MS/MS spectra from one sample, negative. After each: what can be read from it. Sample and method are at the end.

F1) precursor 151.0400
strong (>30%): 136.017 [C7H4O3-•] 151.040 [C8H7O3- (precursor)]
medium (5-30%): 121.030 [C7H5O2- (loss of CH2O)] 123.882
Annotation: C8H7O3-; most likely C8H8O3 as [M-H]-. No structure assigned. Elutes at 12.3 min. CE 40.
Structure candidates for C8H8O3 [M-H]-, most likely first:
- Methyl salicylate, COC(=O)c1ccccc1O, p=11%
- Vanillin, COc1cc(C=O)ccc1O, p=9%
- 2-hydroxy-4-methoxybenzaldehyde, COc1ccc(C=O)c(O)c1, p=4%
- none of these, p=76%

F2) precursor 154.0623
strong (>30%): 93.046 [C5H5N2- (loss of CH3NO2)] 137.036 [C6H5N2O2- (loss of NH3)] 154.062 [C6H8N3O2- (precursor)]
medium (5-30%): 108.057 [C5H6N3- (loss of CH2O2)] 110.072 [C5H8N3- (loss of CO2)] 131.074 136.052 [C6H6N3O- (loss of H2O)]
Annotation: The ion is C6H8N3O2-. Likely class: Carboxylic acids and derivatives. Elutes at 12.4 min. CE 40.

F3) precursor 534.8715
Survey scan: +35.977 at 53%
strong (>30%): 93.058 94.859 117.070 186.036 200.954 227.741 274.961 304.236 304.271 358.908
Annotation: No confident match or formula. Elutes at 12.6 min. CE 40.

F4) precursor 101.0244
strong (>30%): 59.014 [C2H3O2- (loss of C2H2O)] 73.029 [C3H5O2- (loss of CO)]
Annotation: The ion is C4H5O3-. Elutes at 12.5 min. CE 40.

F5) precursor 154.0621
strong (>30%): 93.046 [C5H5N2- (loss of CH3NO2)] 154.062 [C6H8N3O2- (precursor)]
medium (5-30%): 80.038 [C4H4N2-•] 81.046 [C4H5N2- (loss of C2H3NO2)] 108.056 [C5H6N3- (loss of CH2O2)] 110.073 [C5H8N3- (loss of CO2)] 127.027 136.052 [C6H6N3O- (loss of H2O)] 137.035 [C6H5N2O2- (loss of NH3)]
Annotation: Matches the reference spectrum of histidine. Formula C6H9N3O2, ion [M-H]-, structure [nH]1cncc1CC(N)C(=O)O. Class: Organic acids and derivatives > Carboxylic acids and derivatives. Elutes at 12.5 min. CE 40.

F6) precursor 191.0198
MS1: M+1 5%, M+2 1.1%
strong (>30%): 87.009 [C3H3O3- (loss of C3H4O4)] 111.009 [C5H3O3- (loss of CH4O4)]
medium (5-30%): 85.030 [C4H5O2- (loss of C2H2O5)] 129.019 [C5H5O4- (loss of CH2O3)] 191.020 [C6H7O7- (precursor)]
weak (<5%): 57.034 [C3H5O- (loss of C3H2O6)] 67.019 99.926 173.010 [C6H5O6- (loss of H2O)]
Annotation: [M-H]- of Citric acid (C6H8O7); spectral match. O=C(O)CC(O)(CC(=O)O)C(=O)O Stereochemistry is not determined. Belongs to Organic acids and derivatives / Carboxylic acids and derivatives. Elutes at 12.6 min. CE 40.

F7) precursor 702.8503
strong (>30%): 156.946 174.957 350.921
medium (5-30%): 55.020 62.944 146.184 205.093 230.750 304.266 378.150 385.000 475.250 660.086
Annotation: Unassigned. Elutes at 12.4 min. CE 40.

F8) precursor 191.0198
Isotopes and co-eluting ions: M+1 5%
strong (>30%): 87.009 [C3H3O3- (loss of C3H4O4)] 111.009 [C5H3O3- (loss of CH4O4)]
medium (5-30%): 85.030 [C4H5O2- (loss of C2H2O5)] 129.019 [C5H5O4- (loss of CH2O3)] 191.020 [C6H7O7- (precursor)]
weak (<5%): 57.034 [C3H5O- (loss of C3H2O6)] 67.019 [C4H3O- (loss of C2H4O6)] 130.998 [C4H3O5- (loss of C2H4O2)] 173.009 [C6H5O6- (loss of H2O)]
Annotation: Putatively Citric acid (C6H8O7, [M-H]-): O=C(O)CC(O)(CC(=O)O)C(=O)O. Class: Carboxylic acids and derivatives. Elutes at 12.4 min. CE 40.

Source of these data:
Mass spectrometer: Thermo Q Exactive HF-X Orbitrap
Sample metadata: method: negative ion data-dependent MS/MS; run type: pooled QC; material: Blood (serum); chromatography: HILIC; SeQuant ZIC- pHILIC (150 x 2.1mm,5um)
Data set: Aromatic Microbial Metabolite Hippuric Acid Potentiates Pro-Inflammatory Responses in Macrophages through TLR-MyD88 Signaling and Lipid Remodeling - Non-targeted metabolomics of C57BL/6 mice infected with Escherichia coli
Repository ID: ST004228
